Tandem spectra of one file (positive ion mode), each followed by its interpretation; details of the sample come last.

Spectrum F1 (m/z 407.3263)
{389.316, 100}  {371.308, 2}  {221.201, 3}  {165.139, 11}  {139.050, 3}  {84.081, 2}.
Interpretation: Ion formula C24H43N2O3+; adduct and structure open. Estimated probability 0.99. tR 291 s.
Annotated peaks: 165.139 = C10H17N2+; 389.316 = C24H41N2O2+ loss of H2O

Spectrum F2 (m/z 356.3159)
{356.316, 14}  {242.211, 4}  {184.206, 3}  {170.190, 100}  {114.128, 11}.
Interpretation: Best ion formula, uncertain: C21H42NO3+. Estimated probability 0.73. tR 293 s.
Annotated peaks: 114.128 = C7H16N+; 170.190 = C11H24N+ loss of C10H18O3; 242.211 = C14H28NO2+ loss of C7H14O; 356.316 = C21H42NO3+ precursor

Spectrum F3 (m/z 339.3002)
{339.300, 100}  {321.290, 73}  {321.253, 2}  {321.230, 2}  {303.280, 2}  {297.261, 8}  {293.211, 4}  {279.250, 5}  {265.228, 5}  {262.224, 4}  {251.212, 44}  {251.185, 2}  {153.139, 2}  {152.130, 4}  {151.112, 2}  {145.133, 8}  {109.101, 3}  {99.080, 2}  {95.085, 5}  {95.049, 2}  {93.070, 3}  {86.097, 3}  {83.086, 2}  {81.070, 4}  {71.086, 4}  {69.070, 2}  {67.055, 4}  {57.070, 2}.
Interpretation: Ion C20H39N2O2+; neutral C20H38N2O2, RDBE 3; structure open. tR 311 s.
Annotated peaks: 67.055 = C5H7+; 71.086 = C5H11+; 81.070 = C6H9+; 86.097 = C5H12N+; 95.085 = C7H11+; 109.101 = C8H13+; 145.133 = C7H17N2O+ loss of C13H22O; 251.212 = C15H27N2O+ loss of C5H12O; 265.228 = C16H29N2O+ loss of C4H10O; 321.290 = C20H37N2O+ loss of H2O; 339.300 = C20H39N2O2+ precursor

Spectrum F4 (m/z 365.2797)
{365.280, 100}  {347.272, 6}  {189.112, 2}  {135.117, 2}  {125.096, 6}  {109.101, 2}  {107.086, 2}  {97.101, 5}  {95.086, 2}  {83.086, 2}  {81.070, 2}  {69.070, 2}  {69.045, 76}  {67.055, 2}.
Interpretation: C21H37N2O3+; most likely C21H36N2O3 as [M+H]+. No structure assigned. Estimated probability 0.81. tR 292 s.
Annotated peaks: 69.045 = C3H5N2+; 97.101 = C7H13+; 125.096 = C8H13O+; 365.280 = C21H37N2O3+ precursor

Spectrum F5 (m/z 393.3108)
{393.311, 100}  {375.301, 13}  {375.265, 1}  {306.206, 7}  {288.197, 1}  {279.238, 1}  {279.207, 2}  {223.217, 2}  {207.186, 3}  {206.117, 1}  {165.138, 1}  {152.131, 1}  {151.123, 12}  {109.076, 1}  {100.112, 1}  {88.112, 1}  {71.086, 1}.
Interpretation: Best ion formula, uncertain: C23H41N2O3+. Estimated probability 0.83. tR 290 s.
Annotated peaks: 71.086 = C5H11+; 88.112 = C5H14N+; 100.112 = C6H14N+; 109.076 = C6H9N2+; 151.123 = C9H15N2+; 165.138 = C10H17N2+; 206.117 = C12H16NO2+ loss of C11H25NO; 207.186 = C13H23N2+ loss of C10H18O3; 223.217 = C14H27N2+ loss of C9H14O3; 279.207 = C16H27N2O2+ loss of C7H14O; 306.206 = C18H28NO3+ loss of C5H13N; 375.301 = C23H39N2O2+ loss of H2O; 393.311 = C23H41N2O3+ precursor

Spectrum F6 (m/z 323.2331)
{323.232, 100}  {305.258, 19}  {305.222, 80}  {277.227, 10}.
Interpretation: Best formula C18H30N2O3 as [M+H]+; not identified further. tR 285 s.
Annotated peaks: 277.227 = C17H29N2O+ loss of CH2O2; 305.222 = C18H29N2O2+ loss of H2O; 323.232 = C18H31N2O3+ precursor

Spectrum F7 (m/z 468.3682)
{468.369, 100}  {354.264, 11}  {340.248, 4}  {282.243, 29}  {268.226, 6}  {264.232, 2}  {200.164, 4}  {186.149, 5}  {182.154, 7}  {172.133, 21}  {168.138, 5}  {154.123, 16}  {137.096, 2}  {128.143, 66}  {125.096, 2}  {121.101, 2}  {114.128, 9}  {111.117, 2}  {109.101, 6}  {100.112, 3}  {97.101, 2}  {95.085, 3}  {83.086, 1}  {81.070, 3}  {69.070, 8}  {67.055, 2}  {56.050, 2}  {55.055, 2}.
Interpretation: Best ion formula, uncertain: C27H50NO5+. Estimated probability 0.69. tR 297 s.
Annotated peaks: 69.070 = C5H9+; 95.085 = C7H11+; 100.112 = C6H14N+; 109.101 = C8H13+; 114.128 = C7H16N+; 128.143 = C8H18N+; 154.123 = C9H16NO+; 168.138 = C10H18NO+; 172.133 = C9H18NO2+; 182.154 = C11H20NO+; 186.149 = C10H20NO2+; 200.164 = C11H22NO2+; 268.226 = C16H30NO2+; 282.243 = C17H32NO2+ loss of C10H18O3; 340.248 = C19H34NO4+ loss of C8H16O; 354.264 = C20H36NO4+ loss of C7H14O; 468.369 = C27H50NO5+ precursor

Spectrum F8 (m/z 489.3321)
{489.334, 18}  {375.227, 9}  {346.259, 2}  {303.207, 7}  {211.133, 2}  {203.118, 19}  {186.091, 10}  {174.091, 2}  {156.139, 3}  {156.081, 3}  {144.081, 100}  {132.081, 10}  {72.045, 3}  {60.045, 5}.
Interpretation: Ion formula C28H45N2O5+; adduct and structure open. Estimated probability 0.95. tR 289 s.
Annotated peaks: 60.045 = C2H6NO+; 132.081 = C9H10N+; 144.081 = C10H10N+; 186.091 = C12H12NO+; 203.118 = C12H15N2O+; 303.207 = C18H27N2O2+ loss of C10H18O3; 375.227 = C21H31N2O4+ loss of C7H14O; 489.334 = C28H45N2O5+ precursor

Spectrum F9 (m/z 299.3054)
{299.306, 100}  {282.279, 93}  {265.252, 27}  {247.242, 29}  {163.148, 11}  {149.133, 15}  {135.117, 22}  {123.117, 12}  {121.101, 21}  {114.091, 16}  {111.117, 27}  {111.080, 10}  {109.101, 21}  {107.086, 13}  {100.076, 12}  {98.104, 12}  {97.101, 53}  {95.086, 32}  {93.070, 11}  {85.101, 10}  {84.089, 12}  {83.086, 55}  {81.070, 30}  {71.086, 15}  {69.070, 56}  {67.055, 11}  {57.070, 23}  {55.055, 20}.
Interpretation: Best ion formula, uncertain: C18H39N2O+. Estimated probability 0.63. tR 287 s.
Structure candidates for C18H38N2O [M+H]+, most likely first: 12-aminooctadecanamide, CCCCCCC(N)CCCCCCCCCCC(N)=O: 15%; something else: 85%
Annotated peaks: 55.055 = C4H7+; 57.070 = C4H9+; 67.055 = C5H7+; 69.070 = C5H9+; 71.086 = C5H11+; 81.070 = C6H9+; 83.086 = C6H11+; 85.101 = C6H13+; 93.070 = C7H9+; 95.086 = C7H11+; 97.101 = C7H13+; 100.076 = C5H10NO+ loss of C13H29N; 107.086 = C8H11+ loss of C10H28N2O; 109.101 = C8H13+ loss of C10H26N2O; 111.080 = C7H11O+ loss of C11H28N2; 111.117 = C8H15+ loss of C10H24N2O; 114.091 = C6H12NO+ loss of C12H27N; 123.117 = C9H15+ loss of C9H24N2O; 135.117 = C10H15+ loss of C8H24N2O; 149.133 = C11H17+ loss of C7H22N2O; 163.148 = C12H19+ loss of C6H20N2O; 282.279 = C18H36NO+ loss of NH3; 299.306 = C18H39N2O+ precursor

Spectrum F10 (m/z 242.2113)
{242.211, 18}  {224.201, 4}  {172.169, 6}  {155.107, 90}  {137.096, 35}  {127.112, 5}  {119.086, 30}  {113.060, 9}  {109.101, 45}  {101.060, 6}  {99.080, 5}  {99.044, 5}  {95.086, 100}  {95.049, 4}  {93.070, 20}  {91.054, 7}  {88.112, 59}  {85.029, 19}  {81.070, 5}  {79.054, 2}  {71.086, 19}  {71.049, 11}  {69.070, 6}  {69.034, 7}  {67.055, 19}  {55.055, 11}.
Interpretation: Ion formula C14H28NO2+; adduct and structure open. Estimated probability 0.98. tR 298 s.
Annotated peaks: 55.055 = C4H7+ loss of C10H21NO2; 67.055 = C5H7+ loss of C9H21NO2; 69.034 = C4H5O+ loss of C10H23NO; 69.070 = C5H9+ loss of C9H19NO2; 71.049 = C4H7O+ loss of C10H21NO; 71.086 = C5H11+ loss of C9H17NO2; 81.070 = C6H9+ loss of C8H19NO2; 85.029 = C4H5O2+ loss of C10H23N; 88.112 = C5H14N+ loss of C9H14O2; 91.054 = C7H7+ loss of C7H21NO2; 93.070 = C7H9+ loss of C7H19NO2; 95.086 = C7H11+ loss of C7H17NO2; 99.044 = C5H7O2+ loss of C9H21N; 99.080 = C6H11O+ loss of C8H17NO; 101.060 = C5H9O2+ loss of C9H19N; 109.101 = C8H13+ loss of C6H15NO2; 113.060 = C6H9O2+ loss of C8H19N; 119.086 = C9H11+ loss of C5H17NO2; 127.112 = C8H15O+ loss of C6H13NO; 155.107 = C9H15O2+ loss of C5H13N; 172.169 = C10H22NO+ loss of C4H6O; 224.201 = C14H26NO+ loss of H2O; 242.211 = C14H28NO2+ precursor

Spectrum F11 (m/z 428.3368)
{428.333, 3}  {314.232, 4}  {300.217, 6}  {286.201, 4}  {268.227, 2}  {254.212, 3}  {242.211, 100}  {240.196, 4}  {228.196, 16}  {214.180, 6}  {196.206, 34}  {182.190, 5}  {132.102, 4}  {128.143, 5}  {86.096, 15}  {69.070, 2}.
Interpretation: Precursor ion composition C24H46NO5+; no structure assigned. tR 302 s.
Annotated peaks: 86.096 = C5H12N+; 128.143 = C8H18N+; 132.102 = C6H14NO2+; 182.190 = C12H24N+; 196.206 = C13H26N+; 214.180 = C12H24NO2+; 228.196 = C13H26NO2+; 242.211 = C14H28NO2+ loss of C10H18O3; 286.201 = C15H28NO4+ loss of C9H18O; 300.217 = C16H30NO4+ loss of C8H16O; 428.333 = C24H46NO5+ precursor

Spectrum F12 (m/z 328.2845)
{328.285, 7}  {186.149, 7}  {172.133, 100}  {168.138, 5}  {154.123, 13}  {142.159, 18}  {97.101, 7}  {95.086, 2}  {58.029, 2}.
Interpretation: Ion formula C19H38NO3+; adduct and structure open. Estimated probability 0.99. tR 291 s.
Annotated peaks: 97.101 = C7H13+; 142.159 = C9H20N+ loss of C10H18O3; 154.123 = C9H16NO+ loss of C10H22O2; 168.138 = C10H18NO+ loss of C9H20O2; 172.133 = C9H18NO2+ loss of C10H20O; 186.149 = C10H20NO2+ loss of C9H18O; 328.285 = C19H38NO3+ precursor

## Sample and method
Source given for the study: environmental samples
Instrument: Q Exactive
Sample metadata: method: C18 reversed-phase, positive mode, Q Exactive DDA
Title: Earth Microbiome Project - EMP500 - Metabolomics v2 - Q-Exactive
